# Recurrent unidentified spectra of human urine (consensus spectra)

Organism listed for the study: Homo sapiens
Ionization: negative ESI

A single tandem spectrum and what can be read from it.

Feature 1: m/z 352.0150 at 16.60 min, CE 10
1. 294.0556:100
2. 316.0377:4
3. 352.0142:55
Ion formula C12H12ClN3NaO4S-; adduct and structure open. Another ion of the same compound would help confirm this.
Peaks: 294.0556 C12H12N3O4S- loss of ClNa; 316.0377 C12H11N3NaO4S- loss of HCl; 352.0142 precursor
